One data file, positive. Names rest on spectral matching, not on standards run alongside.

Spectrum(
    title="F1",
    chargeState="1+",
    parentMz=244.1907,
    ions=[(81.0701,6.7,"C6H9+"),(83.0857,6.3,"C6H11+"),(93.0700,3.0),(95.0856,5.8,"C7H11+"),(97.1013,4.6,"C7H13+"),(107.0856,4.8,"C8H11+"),(121.1012,4.9,"C9H13+"),(163.1483,13.8,"C12H19+ loss of CH7NO3"),(173.1328,4.1,"C13H17+ loss of H9NO3"),(180.1748,27.7,"C12H22N+ loss of CH2O2 + H2O"),(181.1588,5.7,"C12H21O+ loss of CH5NO2"),(198.1853,4.9,"C12H24NO+ loss of CH2O2"),(208.1696,4.3),(226.1805,100.0,"C13H24NO2+ loss of H2O")]
)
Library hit: N-Undecanoylglycine; C13H25NO3; [M+H]+; CCCCCCCCCCC(=O)NCC(=O)O. Chain, branch and double-bond positions are not determined. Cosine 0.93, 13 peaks. Elutes at 7.4 min.

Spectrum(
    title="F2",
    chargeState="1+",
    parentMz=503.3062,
    ions=[(87.0442,9.1,"C4H7O2+"),(89.0598,100.0,"C4H9O2+"),(107.0706,2.8,"C4H11O3+"),(131.0707,2.7,"C6H11O3+"),(133.0860,61.0,"C6H13O3+"),(177.1124,14.1,"C8H17O4+"),(447.3471,2.6)]
)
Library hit: undecaethylene glycol; C22H46O12; [M+H]+; OCCOCCOCCOCCOCCOCCOCCOCCOCCOCCOCCO. Elutes at 4.3 min.

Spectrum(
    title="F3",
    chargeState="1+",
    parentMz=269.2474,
    ions=[(81.0701,63.1,"C6H9+"),(83.0857,63.9,"C6H11+"),(93.0699,36.8,"C7H9+"),(95.0856,57.0,"C7H11+"),(97.1012,57.4,"C7H13+"),(107.0857,33.1,"C8H11+"),(111.1168,31.9,"C8H15+"),(121.1013,65.9,"C9H13+"),(135.1168,61.8,"C10H15+"),(149.1327,52.8),(163.1482,37.5),(219.2112,100.0,"C16H27+ loss of CH6O2"),(237.2212,64.8,"C16H29O+ loss of CH4O"),(241.0685,63.0)]
)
FA 16:1 methyl ester, C17H32O2, [M+H]+ (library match). Elutes at 11.0 min.

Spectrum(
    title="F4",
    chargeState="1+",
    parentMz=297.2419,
    ions=[(95.0856,32.8,"C7H11+"),(107.0856,16.9,"C8H11+"),(109.1013,100.0,"C8H13+"),(121.1012,25.2,"C9H13+"),(123.1169,26.6,"C9H15+"),(135.1169,14.8,"C10H15+"),(137.0962,46.2),(139.1118,19.4,"C9H15O+"),(149.1327,45.5,"C11H17+"),(203.1797,19.0),(233.2266,19.4,"C17H29+ loss of CH2O2 + H2O"),(243.2110,14.3,"C18H27+ loss of 3 H2O"),(261.2213,18.4,"C18H29O+ loss of 2 H2O"),(279.2317,93.3,"C18H31O2+ loss of H2O")]
)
[M+H]+ of C18H32O3. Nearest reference: FA 18:2;O; the fit is partial. Only the carbons, unsaturation and extra oxygens of the chain are known. Elutes at 10.2 min.

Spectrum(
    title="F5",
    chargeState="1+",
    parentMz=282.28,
    ions=[(81.0701,26.5,"C6H9+"),(83.0858,44.9,"C6H11+"),(95.0856,27.1,"C7H11+"),(97.1013,44.7,"C7H13+"),(109.1012,18.1,"C8H13+"),(111.1170,19.1,"C8H15+"),(121.1011,21.7,"C9H13+"),(134.0966,67.1),(135.1170,24.6,"C10H15+"),(149.1330,18.5,"C11H17+"),(211.1356,31.0),(247.2424,42.5,"C18H31+ loss of H2O + NH3"),(265.2529,34.3,"C18H33O+ loss of NH3"),(282.2764,100.0,"C18H36NO+ precursor")]
)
C18H36NO+ fits the precursor and fragments; [M+H]+ of C18H35NO. Structure not assigned. Elutes at 11.2 min.

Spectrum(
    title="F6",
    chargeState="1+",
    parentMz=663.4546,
    ions=[(327.0783,24.8),(383.1415,42.4,"C22H24O4P+"),(439.2040,60.4,"C26H32O4P+"),(495.2668,100.0,"C30H40O4P+"),(551.3293,54.0,"C34H48O4P+"),(607.3925,31.8,"C38H56O4P+ loss of C4H8"),(663.4543,6.8,"C42H64O4P+ precursor")]
)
Level 2: Tris(2,4-di-tert-butylphenyl)phosphate | C42H63O4P | [M+H]+ | CC(C)(C)c1ccc(OP(=O)(Oc2ccc(C(C)(C)C)cc2C(C)(C)C)Oc2ccc(C(C)(C)C)cc2C(C)(C)C)c(C(C)(C)C)c1. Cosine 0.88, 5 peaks. Elutes at 11.5 min.

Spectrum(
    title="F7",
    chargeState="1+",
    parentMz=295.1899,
    ions=[(83.0858,10.8),(85.0286,77.2,"C4H5O2+"),(101.0234,33.5,"C4H5O3+"),(133.1013,9.5),(139.1118,23.1,"C9H15O+"),(161.0963,9.7),(165.0549,10.4,"C9H9O3+"),(175.1120,32.0,"C12H15O+"),(179.1069,7.8,"C11H15O2+"),(193.1225,29.7,"C12H17O2+"),(203.1068,13.5),(221.1176,100.0,"C13H17O3+ loss of C4H10O"),(239.1281,20.6,"C13H19O4+ loss of C4H8"),(295.1900,21.2,"C17H27O4+ precursor")]
)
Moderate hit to 6-Gingerol, CCCCCC(O)CC(=O)CCc1ccc(O)c(OC)c1; C17H26O4 as [M+H]+. The formula is firmer than the structure. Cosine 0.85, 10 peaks. Elutes at 9.6 min.

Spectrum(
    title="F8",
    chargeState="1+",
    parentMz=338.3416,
    ions=[(81.0702,44.8,"C6H9+"),(83.0858,72.9,"C6H11+"),(95.0857,48.6,"C7H11+"),(97.1014,71.6,"C7H13+"),(100.0758,22.1,"C5H10NO+"),(109.1014,34.0,"C8H13+"),(111.1170,32.3,"C8H15+"),(114.0915,26.3,"C6H12NO+"),(121.1013,32.3,"C9H13+"),(135.1170,38.3,"C10H15+"),(149.1328,27.7,"C11H17+"),(303.3045,40.2,"C22H39+ loss of H2O + NH3"),(321.3155,45.4,"C22H41O+ loss of NH3"),(338.3421,100.0,"C22H44NO+ precursor")]
)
[M+H]+ of FA 22:1 amide, C22H43NO; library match, given at the level the spectrum supports. The chain is known only by its carbons and double bonds. Elutes at 12.3 min.

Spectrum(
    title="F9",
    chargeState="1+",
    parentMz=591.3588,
    ions=[(87.0442,13.6,"C4H7O2+"),(89.0598,100.0,"C4H9O2+"),(107.0701,2.5),(131.0706,4.3,"C6H11O3+"),(133.0860,54.3,"C6H13O3+"),(177.1124,12.7,"C8H17O4+"),(447.3477,3.3)]
)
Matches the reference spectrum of HO-PEG13-OH. Formula C26H54O14, ion [M+H]+, structure C(COCCOCCOCCOCCOCCOCCOCCOCCOCCOCCO)OCCOCCO. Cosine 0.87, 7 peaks. Elutes at 4.6 min.

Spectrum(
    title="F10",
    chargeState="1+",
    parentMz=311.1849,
    ions=[(111.0442,4.3,"C6H7O2+"),(153.0549,9.1),(181.0497,4.0),(181.1224,3.4,"C11H17O2+"),(191.1068,4.4,"C12H15O2+"),(209.1176,100.0,"C13H16NNa+•"),(237.1125,81.2,"C14H16NNaO+•"),(255.1230,15.1,"C14H18NNaO2+•"),(293.1750,6.6),(311.1854,5.8,"C18H26NNaO2+ precursor")]
)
Level 2: pranolium | C18H26NO2 | [M+Na]+ | c1ccc(OCC(O)C[N+](C)(C)C(C)C)c2ccccc12. Elutes at 9.3 min.

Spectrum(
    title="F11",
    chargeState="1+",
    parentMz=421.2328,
    ions=[(141.0886,1.3,"C6H14NaO2+"),(146.9818,30.3,"C2H5NaO4P+"),(203.0444,5.9,"C6H13NaO4P+"),(221.0552,10.6,"C6H15NaO5P+"),(321.1437,30.0,"C12H27NaO6P+"),(421.2330,100.0,"C18H39NaO7P+ precursor")]
)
C18H39O7P, seen as [M+Na]+. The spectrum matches Tri(butoxyethyl)phosphate, CCCCOCCOP(=O)(OCCOCCCC)OCCOCCCC (MSI level 2). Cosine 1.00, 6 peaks. Elutes at 10.4 min.

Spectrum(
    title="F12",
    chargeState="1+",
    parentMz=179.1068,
    ions=[(91.0543,19.1,"C7H7+ loss of C4H8O2"),(95.0857,11.0),(105.0703,15.6,"C8H9+ loss of C3H6O2"),(109.1015,11.4,"C8H13+ loss of C3H2O2"),(119.0857,68.6,"C9H11+ loss of C2H4O2"),(121.0649,33.8,"C8H9O+ loss of C3H6O"),(121.1013,14.6,"C9H13+ loss of C2H2O2"),(123.0804,21.0,"C8H11O+ loss of C3H4O"),(133.0649,17.3),(133.1013,32.6,"C10H13+ loss of CH2O2"),(137.0962,37.2,"C9H13O+ loss of C2H2O"),(151.1118,36.4,"C10H15O+ loss of CO"),(161.0963,100.0,"C11H13O+ loss of H2O"),(179.1069,75.1,"C11H15O2+ precursor")]
)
Level 3: C11H14O2 | [M+H]+ | C=CCc1cc(OC)c(O)cc1C or isomer. Elutes at 5.6 min.

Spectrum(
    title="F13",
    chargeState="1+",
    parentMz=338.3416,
    ions=[(81.0702,30.2,"C6H9+"),(83.0857,51.4,"C6H11+"),(95.0857,42.6,"C7H11+"),(97.1013,66.3,"C7H13+"),(100.0757,20.3,"C5H10NO+"),(109.1015,30.0,"C8H13+"),(111.1171,28.9,"C8H15+"),(114.0917,19.0,"C6H12NO+"),(121.1008,30.5,"C9H13+"),(135.1171,35.2,"C10H15+"),(149.1329,24.1,"C11H17+"),(303.3037,33.7,"C22H39+ loss of H2O + NH3"),(321.3157,49.4,"C22H41O+ loss of NH3"),(338.3424,100.0,"C22H44NO+ precursor")]
)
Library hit: C(CCCN)CCCCCCCCCCCC(=O)C1CCCCC1; C22H43NO; [M+H]+. The spectrum does not place double bonds or branches. Elutes at 11.4 min.

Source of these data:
Instrument: Q-Exactive
Study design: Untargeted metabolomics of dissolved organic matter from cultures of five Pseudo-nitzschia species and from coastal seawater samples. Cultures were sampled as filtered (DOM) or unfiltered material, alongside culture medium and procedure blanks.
Run type: medium control
Material: culture dissolved organic matter
Extract: filtered (DOM)
Project: Pseudonitzschia Metabolomes
